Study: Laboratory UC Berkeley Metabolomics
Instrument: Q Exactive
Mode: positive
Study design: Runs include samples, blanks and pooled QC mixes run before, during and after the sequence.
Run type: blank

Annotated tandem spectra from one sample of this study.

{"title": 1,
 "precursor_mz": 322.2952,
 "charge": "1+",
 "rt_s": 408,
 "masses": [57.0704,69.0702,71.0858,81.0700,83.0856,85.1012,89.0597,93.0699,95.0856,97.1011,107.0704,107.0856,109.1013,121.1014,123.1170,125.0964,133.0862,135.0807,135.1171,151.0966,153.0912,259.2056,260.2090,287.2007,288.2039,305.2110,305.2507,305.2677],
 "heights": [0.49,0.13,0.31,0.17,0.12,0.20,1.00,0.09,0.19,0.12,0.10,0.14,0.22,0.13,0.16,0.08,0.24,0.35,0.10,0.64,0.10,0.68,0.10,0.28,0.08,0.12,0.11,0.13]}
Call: Likely formula C17H36O4 ([M+NH4]+, ion C17H40NO4+). Likely class: Organooxygen compounds.
Structure candidates for C17H36O4 [M+NH4]+, most likely first: 0.44 2-[2-(2-undecoxyethoxy)ethoxy]ethanol, CCCCCCCCCCCOCCOCCOCCO | 0.04 2-[2-[2-(8-methyldecoxy)ethoxy]ethoxy]ethanol, CCC(C)CCCCCCCOCCOCCOCCO | 0.52 not listed
Assigned peaks: m/z 151.0966 C6H15O4+ | m/z 135.1171 C10H15+ | m/z 125.0964 C8H13O+ | m/z 123.1170 C9H15+ | m/z 121.1014 C9H13+ | m/z 109.1013 C8H13+ | m/z 107.0856 C8H11+ | m/z 107.0704 C4H11O3+ | m/z 97.1011 C7H13+ | m/z 95.0856 C7H11+ | m/z 93.0699 C7H9+ | m/z 85.1012 C6H13+ | m/z 83.0856 C6H11+ | m/z 81.0700 C6H9+ | m/z 71.0858 C5H11+ | m/z 69.0702 C5H9+ | m/z 57.0704 C4H9+

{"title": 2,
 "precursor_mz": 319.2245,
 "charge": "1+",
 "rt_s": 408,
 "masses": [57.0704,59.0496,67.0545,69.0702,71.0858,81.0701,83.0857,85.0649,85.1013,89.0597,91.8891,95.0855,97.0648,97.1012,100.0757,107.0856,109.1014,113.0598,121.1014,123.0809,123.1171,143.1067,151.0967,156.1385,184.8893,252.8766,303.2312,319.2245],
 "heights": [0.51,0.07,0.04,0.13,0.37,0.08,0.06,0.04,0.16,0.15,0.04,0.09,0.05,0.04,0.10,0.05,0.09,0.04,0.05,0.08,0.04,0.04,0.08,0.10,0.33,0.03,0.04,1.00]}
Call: Composition C18H32NaO3+; not identified further. This ion alone may not settle the call.
Assigned peaks: m/z 319.2245 C18H32NaO3+ (precursor) | m/z 143.1067 C8H15O2+ | m/z 123.1171 C9H15+ | m/z 123.0809 C8H11O+ | m/z 121.1014 C9H13+ | m/z 113.0598 C6H9O2+ | m/z 109.1014 C8H13+ | m/z 107.0856 C8H11+ | m/z 97.1012 C7H13+ | m/z 97.0648 C6H9O+ | m/z 95.0855 C7H11+ | m/z 85.1013 C6H13+ | m/z 85.0649 C5H9O+ | m/z 83.0857 C6H11+ | m/z 81.0701 C6H9+ | m/z 71.0858 C5H11+ | m/z 69.0702 C5H9+ | m/z 67.0545 C5H7+ | m/z 59.0496 C3H7O+ | m/z 57.0704 C4H9+

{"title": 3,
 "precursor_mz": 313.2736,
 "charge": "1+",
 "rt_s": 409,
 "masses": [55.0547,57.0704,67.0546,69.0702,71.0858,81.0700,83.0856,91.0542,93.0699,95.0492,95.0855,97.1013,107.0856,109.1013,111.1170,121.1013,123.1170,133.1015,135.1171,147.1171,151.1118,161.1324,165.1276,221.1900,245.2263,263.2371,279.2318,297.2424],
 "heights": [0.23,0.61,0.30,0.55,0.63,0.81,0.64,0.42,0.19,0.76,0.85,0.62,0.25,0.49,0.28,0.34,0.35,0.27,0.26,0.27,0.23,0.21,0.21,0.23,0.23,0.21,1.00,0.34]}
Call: Composition C19H37O3+; not identified further.
Assigned peaks: m/z 297.2424 C18H33O3+ (CH4 lost) | m/z 279.2318 C18H31O2+ (CH6O lost) | m/z 263.2371 C18H31O+ (CH6O2 lost) | m/z 245.2263 C18H29+ (CH8O3 lost) | m/z 165.1276 C11H17O+ | m/z 161.1324 C12H17+ | m/z 151.1118 C10H15O+ | m/z 147.1171 C11H15+ | m/z 135.1171 C10H15+ | m/z 133.1015 C10H13+ | m/z 123.1170 C9H15+ | m/z 121.1013 C9H13+ | m/z 111.1170 C8H15+ | m/z 109.1013 C8H13+ | m/z 107.0856 C8H11+ | m/z 97.1013 C7H13+ | m/z 95.0855 C7H11+ | m/z 95.0492 C6H7O+ | m/z 93.0699 C7H9+ | m/z 91.0542 C7H7+ | m/z 83.0856 C6H11+ | m/z 81.0700 C6H9+ | m/z 71.0858 C5H11+ | m/z 69.0702 C5H9+ | m/z 67.0546 C5H7+ | m/z 57.0704 C4H9+ | m/z 55.0547 C4H7+

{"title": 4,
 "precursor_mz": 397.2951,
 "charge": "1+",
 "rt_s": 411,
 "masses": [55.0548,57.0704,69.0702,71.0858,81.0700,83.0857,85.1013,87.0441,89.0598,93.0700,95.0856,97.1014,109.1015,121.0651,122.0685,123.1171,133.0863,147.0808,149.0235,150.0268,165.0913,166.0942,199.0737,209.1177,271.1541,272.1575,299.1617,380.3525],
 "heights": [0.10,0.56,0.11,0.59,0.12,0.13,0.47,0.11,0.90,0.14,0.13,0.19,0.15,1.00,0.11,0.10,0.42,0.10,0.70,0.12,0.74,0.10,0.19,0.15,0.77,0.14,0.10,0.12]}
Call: Likely formula C23H40O5 ([M+H]+, ion C23H41O5+).
Structure candidates for C23H40O5 [M+H]+, most likely first: 0.29 nonoxynol 4, CCCCCCCCCc1ccc(OCCOCCOCCOCCO)cc1 | 0.12 CCCCCCC(C)(C)c1ccc(OCCOCCOCCOCCO)cc1 | 0.59 not listed
Assigned peaks: m/z 271.1541 C14H23O5+ | m/z 209.1177 C12H17O3+ | m/z 165.0913 C10H13O2+ | m/z 149.0235 C8H5O3+ | m/z 147.0808 C10H11O+ | m/z 123.1171 C9H15+ | m/z 121.0651 C8H9O+ | m/z 109.1015 C8H13+ | m/z 97.1014 C7H13+ | m/z 95.0856 C7H11+ | m/z 93.0700 C7H9+ | m/z 87.0441 C4H7O2+ | m/z 85.1013 C6H13+ | m/z 83.0857 C6H11+ | m/z 81.0700 C6H9+ | m/z 71.0858 C5H11+ | m/z 69.0702 C5H9+ | m/z 57.0704 C4H9+ | m/z 55.0548 C4H7+

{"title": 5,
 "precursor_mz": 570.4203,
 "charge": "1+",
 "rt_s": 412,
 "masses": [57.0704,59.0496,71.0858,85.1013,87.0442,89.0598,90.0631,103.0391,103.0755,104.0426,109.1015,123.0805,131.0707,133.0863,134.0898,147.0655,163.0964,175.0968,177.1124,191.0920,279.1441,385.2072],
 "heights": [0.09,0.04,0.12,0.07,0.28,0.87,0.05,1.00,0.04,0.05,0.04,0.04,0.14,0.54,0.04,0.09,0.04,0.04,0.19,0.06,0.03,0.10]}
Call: Likely formula C28H56O10 ([M+NH4]+, ion C28H60NO10+). Likely class: Carboxylic acids and derivatives.
Structure candidates for C28H56O10 [M+NH4]+, most likely first: 0.12 CCCCCCCCCCCCOC(=O)COCCOCCOCCOCCOCCOCCOCCO (in silico) | 0.05 CCCCCCCCCCCCOCCOCCOCCOCCOCCOCCOCCOCC(=O)O | 0.83 not listed
Assigned peaks: m/z 385.2072 C16H33O10+ | m/z 191.0920 C8H15O5+ | m/z 177.1124 C8H17O4+ | m/z 163.0964 C7H15O4+ | m/z 147.0655 C6H11O4+ | m/z 133.0863 C6H13O3+ | m/z 131.0707 C6H11O3+ | m/z 123.0805 C8H11O+ | m/z 109.1015 C8H13+ | m/z 103.0755 C5H11O2+ | m/z 103.0391 C4H7O3+ | m/z 89.0598 C4H9O2+ | m/z 87.0442 C4H7O2+ | m/z 85.1013 C6H13+ | m/z 71.0858 C5H11+ | m/z 59.0496 C3H7O+ | m/z 57.0704 C4H9+

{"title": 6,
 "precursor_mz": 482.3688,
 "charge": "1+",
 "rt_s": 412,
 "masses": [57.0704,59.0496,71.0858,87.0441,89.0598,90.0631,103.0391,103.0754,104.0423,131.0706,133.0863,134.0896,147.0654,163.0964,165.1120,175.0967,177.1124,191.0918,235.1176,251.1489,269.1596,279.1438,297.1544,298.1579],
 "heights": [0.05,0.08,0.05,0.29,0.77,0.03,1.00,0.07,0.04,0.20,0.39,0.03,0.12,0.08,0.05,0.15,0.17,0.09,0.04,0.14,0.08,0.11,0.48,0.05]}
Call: Likely formula C24H48O8 ([M+NH4]+, ion C24H52NO8+). Likely class: Carboxylic acids and derivatives.
Assigned peaks: m/z 297.1544 C12H25O8+ | m/z 269.1596 C11H25O7+ | m/z 251.1489 C11H23O6+ | m/z 235.1176 C10H19O6+ | m/z 191.0918 C8H15O5+ | m/z 177.1124 C8H17O4+ | m/z 175.0967 C8H15O4+ | m/z 165.1120 C7H17O4+ | m/z 163.0964 C7H15O4+ | m/z 147.0654 C6H11O4+ | m/z 133.0863 C6H13O3+ | m/z 131.0706 C6H11O3+ | m/z 103.0754 C5H11O2+ | m/z 103.0391 C4H7O3+ | m/z 89.0598 C4H9O2+ | m/z 87.0441 C4H7O2+ | m/z 71.0858 C5H11+ | m/z 59.0496 C3H7O+ | m/z 57.0704 C4H9+

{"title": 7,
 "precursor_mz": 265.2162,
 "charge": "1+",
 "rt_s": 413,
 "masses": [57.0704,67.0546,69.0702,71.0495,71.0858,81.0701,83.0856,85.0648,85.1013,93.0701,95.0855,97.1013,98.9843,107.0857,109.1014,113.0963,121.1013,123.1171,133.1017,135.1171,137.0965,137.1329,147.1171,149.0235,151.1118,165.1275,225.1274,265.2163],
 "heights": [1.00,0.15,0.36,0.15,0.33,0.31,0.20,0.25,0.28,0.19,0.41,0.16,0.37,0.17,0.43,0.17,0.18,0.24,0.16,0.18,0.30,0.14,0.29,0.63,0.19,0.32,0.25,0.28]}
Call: Composition C17H29O2+; not identified further.
Assigned peaks: m/z 265.2163 C17H29O2+ (precursor) | m/z 165.1275 C11H17O+ | m/z 151.1118 C10H15O+ | m/z 147.1171 C11H15+ | m/z 137.1329 C10H17+ | m/z 137.0965 C9H13O+ | m/z 135.1171 C10H15+ | m/z 133.1017 C10H13+ | m/z 123.1171 C9H15+ | m/z 121.1013 C9H13+ | m/z 113.0963 C7H13O+ | m/z 109.1014 C8H13+ | m/z 107.0857 C8H11+ | m/z 97.1013 C7H13+ | m/z 95.0855 C7H11+ | m/z 93.0701 C7H9+ | m/z 85.1013 C6H13+ | m/z 85.0648 C5H9O+ | m/z 83.0856 C6H11+ | m/z 81.0701 C6H9+ | m/z 71.0858 C5H11+ | m/z 71.0495 C4H7O+ | m/z 69.0702 C5H9+ | m/z 67.0546 C5H7+ | m/z 57.0704 C4H9+

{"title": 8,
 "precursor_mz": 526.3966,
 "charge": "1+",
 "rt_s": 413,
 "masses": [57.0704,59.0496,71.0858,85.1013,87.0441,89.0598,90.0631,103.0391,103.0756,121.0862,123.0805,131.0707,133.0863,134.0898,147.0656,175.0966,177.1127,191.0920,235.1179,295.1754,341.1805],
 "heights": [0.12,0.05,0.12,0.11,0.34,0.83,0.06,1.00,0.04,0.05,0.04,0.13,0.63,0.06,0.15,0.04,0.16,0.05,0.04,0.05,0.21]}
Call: Likely formula C26H52O9 ([M+NH4]+, ion C26H56NO9+). Likely class: Carboxylic acids and derivatives.
Structure candidates for C26H52O9 [M+NH4]+, most likely first: 0.12 CCCCCCCCCCCCOC(=O)COCCOCCOCCOCCOCCOCCO (in silico) | 0.88 not listed
Assigned peaks: m/z 341.1805 C14H29O9+ | m/z 295.1754 C13H27O7+ | m/z 191.0920 C8H15O5+ | m/z 177.1127 C8H17O4+ | m/z 175.0966 C8H15O4+ | m/z 147.0656 C6H11O4+ | m/z 133.0863 C6H13O3+ | m/z 131.0707 C6H11O3+ | m/z 121.0862 C5H13O3+ | m/z 103.0756 C5H11O2+ | m/z 103.0391 C4H7O3+ | m/z 89.0598 C4H9O2+ | m/z 87.0441 C4H7O2+ | m/z 85.1013 C6H13+ | m/z 71.0858 C5H11+ | m/z 59.0496 C3H7O+ | m/z 57.0704 C4H9+

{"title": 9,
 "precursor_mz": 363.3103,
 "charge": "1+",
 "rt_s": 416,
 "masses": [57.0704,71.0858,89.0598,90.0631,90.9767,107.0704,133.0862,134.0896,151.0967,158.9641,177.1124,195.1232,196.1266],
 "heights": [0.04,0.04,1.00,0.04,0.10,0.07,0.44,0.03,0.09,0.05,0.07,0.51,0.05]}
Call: Likely formula C20H42O5 ([M+H]+, ion C20H43O5+). Likely class: Organooxygen compounds.
Structure candidates for C20H42O5 [M+H]+, most likely first: 0.30 3,6,9,12-Tetraoxatetracosan-1-ol, CCCCCCCCCCCCOCCOCCOCCOCCO | 0.03 2-[2-[2-[2-(3-methylundecoxy)ethoxy]ethoxy]ethoxy]ethanol, CCCCCCCCC(C)CCOCCOCCOCCOCCO | 0.03 2-[2-[2-(2-dodecan-2-yloxyethoxy)ethoxy]ethoxy]ethanol, CCCCCCCCCCC(C)OCCOCCOCCOCCO | 0.64 not listed
Assigned peaks: m/z 195.1232 C8H19O5+ | m/z 151.0967 C6H15O4+ | m/z 107.0704 C4H11O3+

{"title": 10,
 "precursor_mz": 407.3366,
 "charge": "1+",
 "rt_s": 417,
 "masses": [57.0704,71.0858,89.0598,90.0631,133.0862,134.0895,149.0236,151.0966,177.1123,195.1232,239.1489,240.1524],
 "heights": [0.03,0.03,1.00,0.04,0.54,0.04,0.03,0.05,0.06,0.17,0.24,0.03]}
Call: Formula C22H46O6, ion [M+H]+. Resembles Laureth-5 (CCCCCCCCCCCCOCCOCCOCCOCCOCCO) but not peak for peak; possibly an isomer. Chain isomers are possible. Belongs to Organic oxygen compounds > Organooxygen compounds.
Assigned peaks: m/z 239.1489 C10H23O6+ | m/z 195.1232 C8H19O5+ | m/z 151.0966 C6H15O4+ | m/z 71.0858 C5H11+ | m/z 57.0704 C4H9+

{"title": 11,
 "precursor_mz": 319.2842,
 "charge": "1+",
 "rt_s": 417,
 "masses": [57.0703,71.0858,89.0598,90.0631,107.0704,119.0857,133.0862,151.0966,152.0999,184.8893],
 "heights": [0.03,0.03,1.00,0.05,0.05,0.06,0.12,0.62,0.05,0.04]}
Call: [M+H]+, C18H38O4, CCCCCCCCCCCCOCCOCCOCCO, Triethylene Glycol Monododecyl Ether [level 2] The spectrum does not place double bonds or branches.
Assigned peaks: m/z 151.0966 C6H15O4+ | m/z 107.0704 C4H11O3+ | m/z 71.0858 C5H11+ | m/z 57.0703 C4H9+

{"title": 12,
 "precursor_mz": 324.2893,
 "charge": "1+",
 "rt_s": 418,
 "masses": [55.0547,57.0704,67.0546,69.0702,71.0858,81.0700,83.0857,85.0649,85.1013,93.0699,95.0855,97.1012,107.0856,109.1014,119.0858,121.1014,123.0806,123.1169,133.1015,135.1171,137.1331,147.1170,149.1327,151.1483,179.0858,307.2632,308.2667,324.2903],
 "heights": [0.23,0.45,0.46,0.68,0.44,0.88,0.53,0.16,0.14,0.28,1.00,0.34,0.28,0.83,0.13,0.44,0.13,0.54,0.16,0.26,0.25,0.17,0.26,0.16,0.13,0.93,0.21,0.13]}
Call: Composition C20H38NO2+; not identified further.
Assigned peaks: m/z 324.2903 C20H38NO2+ (precursor) | m/z 307.2632 C20H35O2+ (NH3 lost) | m/z 151.1483 C11H19+ | m/z 149.1327 C11H17+ | m/z 147.1170 C11H15+ | m/z 137.1331 C10H17+ | m/z 135.1171 C10H15+ | m/z 133.1015 C10H13+ | m/z 123.1169 C9H15+ | m/z 123.0806 C8H11O+ | m/z 121.1014 C9H13+ | m/z 119.0858 C9H11+ | m/z 109.1014 C8H13+ | m/z 107.0856 C8H11+ | m/z 97.1012 C7H13+ | m/z 95.0855 C7H11+ | m/z 93.0699 C7H9+ | m/z 85.1013 C6H13+ | m/z 85.0649 C5H9O+ | m/z 83.0857 C6H11+ | m/z 81.0700 C6H9+ | m/z 71.0858 C5H11+ | m/z 69.0702 C5H9+ | m/z 67.0546 C5H7+ | m/z 57.0704 C4H9+ | m/z 55.0547 C4H7+

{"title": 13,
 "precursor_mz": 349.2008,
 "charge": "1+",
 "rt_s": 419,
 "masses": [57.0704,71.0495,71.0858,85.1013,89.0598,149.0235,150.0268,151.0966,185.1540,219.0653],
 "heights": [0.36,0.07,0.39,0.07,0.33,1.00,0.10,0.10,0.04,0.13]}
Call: Likely formula C20H28O5 ([M+H]+, ion C20H29O5+). Likely class: Benzene and substituted derivatives.
Assigned peaks: m/z 219.0653 C12H11O4+ | m/z 151.0966 C6H15O4+ | m/z 149.0235 C8H5O3+ | m/z 85.1013 C6H13+ | m/z 71.0858 C5H11+ | m/z 71.0495 C4H7O+ | m/z 57.0704 C4H9+

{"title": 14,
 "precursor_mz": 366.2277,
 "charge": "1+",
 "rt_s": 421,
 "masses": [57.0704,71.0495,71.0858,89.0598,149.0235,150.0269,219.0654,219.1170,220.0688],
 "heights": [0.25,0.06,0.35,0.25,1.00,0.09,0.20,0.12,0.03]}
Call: Likely formula C20H28O5 ([M+NH4]+, ion C20H32NO5+). Likely class: Benzene and substituted derivatives.
Assigned peaks: m/z 219.1170 C17H15+ | m/z 149.0235 C8H5O3+ | m/z 71.0858 C5H11+ | m/z 71.0495 C4H7O+ | m/z 57.0704 C4H9+

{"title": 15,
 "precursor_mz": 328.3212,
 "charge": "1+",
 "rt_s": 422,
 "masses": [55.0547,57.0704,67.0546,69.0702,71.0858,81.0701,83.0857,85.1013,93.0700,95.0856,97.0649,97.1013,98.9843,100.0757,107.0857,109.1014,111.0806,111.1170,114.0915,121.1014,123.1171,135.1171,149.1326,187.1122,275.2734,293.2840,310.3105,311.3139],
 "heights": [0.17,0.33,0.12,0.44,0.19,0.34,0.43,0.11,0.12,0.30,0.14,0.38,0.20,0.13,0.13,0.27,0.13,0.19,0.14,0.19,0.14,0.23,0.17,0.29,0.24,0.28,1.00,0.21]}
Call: Ion formula probably C20H42NO2+.
Assigned peaks: m/z 310.3105 C20H40NO+ (H2O lost) | m/z 293.2840 C20H37O+ (H2O + NH3 lost) | m/z 275.2734 C20H35+ (2 H2O + NH3 lost) | m/z 149.1326 C11H17+ | m/z 135.1171 C10H15+ | m/z 123.1171 C9H15+ | m/z 121.1014 C9H13+ | m/z 111.1170 C8H15+ | m/z 111.0806 C7H11O+ | m/z 109.1014 C8H13+ | m/z 107.0857 C8H11+ | m/z 97.1013 C7H13+ | m/z 97.0649 C6H9O+ | m/z 95.0856 C7H11+ | m/z 93.0700 C7H9+ | m/z 85.1013 C6H13+ | m/z 83.0857 C6H11+ | m/z 81.0701 C6H9+ | m/z 71.0858 C5H11+ | m/z 69.0702 C5H9+ | m/z 67.0546 C5H7+ | m/z 57.0704 C4H9+ | m/z 55.0547 C4H7+

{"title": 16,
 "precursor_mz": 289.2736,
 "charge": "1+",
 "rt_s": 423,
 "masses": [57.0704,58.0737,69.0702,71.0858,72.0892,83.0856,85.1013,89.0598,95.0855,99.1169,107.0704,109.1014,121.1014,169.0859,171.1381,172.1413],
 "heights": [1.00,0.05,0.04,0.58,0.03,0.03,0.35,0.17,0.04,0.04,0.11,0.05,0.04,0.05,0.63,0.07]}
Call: Likely formula C17H36O3 ([M+H]+, ion C17H37O3+).
Structure candidates for C17H36O3 [M+H]+, most likely first: 0.24 2-(2-tridecoxyethoxy)ethanol, CCCCCCCCCCCCCOCCOCCO | 0.03 2-[2-(11-methyldodecoxy)ethoxy]ethanol, CC(C)CCCCCCCCCCOCCOCCO | 0.73 not listed
Assigned peaks: m/z 109.1014 C8H13+ | m/z 107.0704 C4H11O3+ | m/z 99.1169 C7H15+ | m/z 95.0855 C7H11+ | m/z 85.1013 C6H13+ | m/z 71.0858 C5H11+ | m/z 57.0704 C4H9+

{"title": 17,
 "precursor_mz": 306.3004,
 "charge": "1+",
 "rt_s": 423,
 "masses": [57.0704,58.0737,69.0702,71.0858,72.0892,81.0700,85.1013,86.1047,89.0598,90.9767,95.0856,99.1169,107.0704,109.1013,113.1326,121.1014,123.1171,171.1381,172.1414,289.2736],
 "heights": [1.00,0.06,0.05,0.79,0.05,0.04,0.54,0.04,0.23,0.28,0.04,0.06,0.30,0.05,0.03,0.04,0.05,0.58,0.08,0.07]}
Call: Likely formula C17H36O3 ([M+NH4]+, ion C17H40NO3+). Likely class: Organooxygen compounds.
Structure candidates for C17H36O3 [M+NH4]+, most likely first: 0.07 2-[2-(11-methyldodecoxy)ethoxy]ethanol, CC(C)CCCCCCCCCCOCCOCCO | 0.06 2-(2-tridecoxyethoxy)ethanol, CCCCCCCCCCCCCOCCOCCO | 0.87 not listed
Assigned peaks: m/z 289.2736 C17H37O3+ (NH3 lost) | m/z 123.1171 C9H15+ | m/z 109.1013 C8H13+ | m/z 107.0704 C4H11O3+ | m/z 99.1169 C7H15+ | m/z 95.0856 C7H11+ | m/z 85.1013 C6H13+ | m/z 71.0858 C5H11+ | m/z 69.0702 C5H9+ | m/z 57.0704 C4H9+

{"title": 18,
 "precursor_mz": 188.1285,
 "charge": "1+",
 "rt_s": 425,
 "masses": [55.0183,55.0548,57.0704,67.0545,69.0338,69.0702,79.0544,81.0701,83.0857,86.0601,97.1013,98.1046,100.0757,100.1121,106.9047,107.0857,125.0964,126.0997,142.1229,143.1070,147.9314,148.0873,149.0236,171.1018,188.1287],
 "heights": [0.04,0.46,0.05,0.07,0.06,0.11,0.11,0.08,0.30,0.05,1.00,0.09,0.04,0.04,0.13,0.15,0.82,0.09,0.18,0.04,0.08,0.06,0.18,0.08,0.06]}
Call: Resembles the [M+H]+ spectrum of Azelaic acid (O=C(O)CCCCCCCC(=O)O, m/z 189.1121); the precursor differs by +HN -O. That gives C9H17NO3 ([M+H]+). Most simply O replaced by NH (such as acid to amide), position undetermined. Treat the relationship as a lead only.
Assigned peaks: m/z 188.1287 C9H18NO3+ (precursor) | m/z 171.1018 C9H15O3+ (NH3 lost) | m/z 143.1070 C8H15O2+ (CH3NO lost) | m/z 142.1229 C8H16NO+ (CH2O2 lost) | m/z 125.0964 C8H13O+ (CH5NO2 lost) | m/z 107.0857 C8H11+ (CH7NO3 lost) | m/z 100.1121 C6H14N+ (C3H4O3 lost) | m/z 97.1013 C7H13+ (C2H5NO3 lost) | m/z 86.0601 C4H8NO+ | m/z 83.0857 C6H11+ | m/z 81.0701 C6H9+ | m/z 79.0544 C6H7+ | m/z 69.0702 C5H9+ | m/z 69.0338 C4H5O+ | m/z 67.0545 C5H7+ | m/z 55.0548 C4H7+ | m/z 55.0183 C3H3O+

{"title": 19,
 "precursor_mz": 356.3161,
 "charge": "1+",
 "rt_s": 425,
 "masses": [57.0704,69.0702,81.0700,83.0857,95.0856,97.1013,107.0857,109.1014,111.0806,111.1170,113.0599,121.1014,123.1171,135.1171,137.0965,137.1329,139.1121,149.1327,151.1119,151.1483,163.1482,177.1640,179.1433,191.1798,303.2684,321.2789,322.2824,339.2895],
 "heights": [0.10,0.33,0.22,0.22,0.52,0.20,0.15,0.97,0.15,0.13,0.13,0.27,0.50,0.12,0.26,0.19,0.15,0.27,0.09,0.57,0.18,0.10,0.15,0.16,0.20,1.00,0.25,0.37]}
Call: Likely formula C21H38O3 ([M+NH4]+, ion C21H42NO3+).
Assigned peaks: m/z 339.2895 C21H39O3+ (NH3 lost) | m/z 321.2789 C21H37O2+ (H2O + NH3 lost) | m/z 303.2684 C21H35O+ (2 H2O + NH3 lost) | m/z 191.1798 C14H23+ | m/z 179.1433 C12H19O+ | m/z 177.1640 C13H21+ | m/z 163.1482 C12H19+ | m/z 151.1483 C11H19+ | m/z 151.1119 C10H15O+ | m/z 149.1327 C11H17+ | m/z 139.1121 C9H15O+ | m/z 137.1329 C10H17+ | m/z 137.0965 C9H13O+ | m/z 135.1171 C10H15+ | m/z 123.1171 C9H15+ | m/z 121.1014 C9H13+ | m/z 113.0599 C6H9O2+ | m/z 111.1170 C8H15+ | m/z 111.0806 C7H11O+ | m/z 109.1014 C8H13+ | m/z 107.0857 C8H11+ | m/z 97.1013 C7H13+ | m/z 95.0856 C7H11+ | m/z 83.0857 C6H11+ | m/z 81.0700 C6H9+ | m/z 69.0702 C5H9+ | m/z 57.0704 C4H9+

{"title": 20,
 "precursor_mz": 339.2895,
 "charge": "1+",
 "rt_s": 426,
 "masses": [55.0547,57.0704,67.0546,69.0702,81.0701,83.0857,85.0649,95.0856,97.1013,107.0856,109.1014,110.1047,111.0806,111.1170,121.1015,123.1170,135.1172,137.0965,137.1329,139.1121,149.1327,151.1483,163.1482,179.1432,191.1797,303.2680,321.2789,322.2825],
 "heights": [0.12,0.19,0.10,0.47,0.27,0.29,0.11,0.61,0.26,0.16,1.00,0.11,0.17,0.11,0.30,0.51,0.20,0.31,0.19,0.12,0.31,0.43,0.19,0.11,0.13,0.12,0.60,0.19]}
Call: Composition C21H39O3+; not identified further. May be an in-source fragment of 19.
Assigned peaks: m/z 321.2789 C21H37O2+ (H2O lost) | m/z 303.2680 C21H35O+ (2 H2O lost) | m/z 191.1797 C14H23+ | m/z 179.1432 C12H19O+ | m/z 163.1482 C12H19+ | m/z 151.1483 C11H19+ | m/z 149.1327 C11H17+ | m/z 139.1121 C9H15O+ | m/z 137.1329 C10H17+ | m/z 137.0965 C9H13O+ | m/z 135.1172 C10H15+ | m/z 123.1170 C9H15+ | m/z 121.1015 C9H13+ | m/z 111.1170 C8H15+ | m/z 111.0806 C7H11O+ | m/z 109.1014 C8H13+ | m/z 107.0856 C8H11+ | m/z 97.1013 C7H13+ | m/z 95.0856 C7H11+ | m/z 85.0649 C5H9O+ | m/z 83.0857 C6H11+ | m/z 81.0701 C6H9+ | m/z 69.0702 C5H9+ | m/z 67.0546 C5H7+ | m/z 57.0704 C4H9+ | m/z 55.0547 C4H7+

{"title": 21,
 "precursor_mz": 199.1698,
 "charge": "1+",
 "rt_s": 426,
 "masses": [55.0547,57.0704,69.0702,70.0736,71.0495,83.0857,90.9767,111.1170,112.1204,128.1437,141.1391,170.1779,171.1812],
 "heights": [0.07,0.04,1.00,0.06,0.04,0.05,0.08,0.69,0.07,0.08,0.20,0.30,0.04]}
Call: Composition C12H23O2+; not identified further.
Structure candidates for C12H24O3 [M+H-H2O]+, most likely first: 0.16 CC(C)C(=O)OCC(C)(C)C(O)C(C)C | 0.84 not listed
Assigned peaks: m/z 111.1170 C8H15+ (C4H8O2 lost) | m/z 83.0857 C6H11+ | m/z 69.0702 C5H9+ | m/z 55.0547 C4H7+

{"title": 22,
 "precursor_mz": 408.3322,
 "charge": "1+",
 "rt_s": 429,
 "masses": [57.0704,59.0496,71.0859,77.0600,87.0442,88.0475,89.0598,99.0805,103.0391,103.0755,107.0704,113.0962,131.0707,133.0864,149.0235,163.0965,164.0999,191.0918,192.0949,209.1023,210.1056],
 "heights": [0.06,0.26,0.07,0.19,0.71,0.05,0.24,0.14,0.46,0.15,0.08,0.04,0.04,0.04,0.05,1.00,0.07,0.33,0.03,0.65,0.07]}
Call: Likely formula C21H42O6 ([M+NH4]+, ion C21H46NO6+).
Structure candidates for C21H42O6 [M+NH4]+, most likely first: 0.30 2-[2-[2-(2-tridecoxyethoxy)ethoxy]ethoxy]acetic acid, CCCCCCCCCCCCCOCCOCCOCCOCC(=O)O | 0.70 not listed
Assigned peaks: m/z 209.1023 C8H17O6+ | m/z 191.0918 C8H15O5+ | m/z 163.0965 C7H15O4+ | m/z 131.0707 C6H11O3+ | m/z 107.0704 C4H11O3+ | m/z 103.0755 C5H11O2+ | m/z 103.0391 C4H7O3+ | m/z 99.0805 C6H11O+ | m/z 87.0442 C4H7O2+ | m/z 77.0600 C3H9O2+ | m/z 71.0859 C5H11+ | m/z 59.0496 C3H7O+ | m/z 57.0704 C4H9+
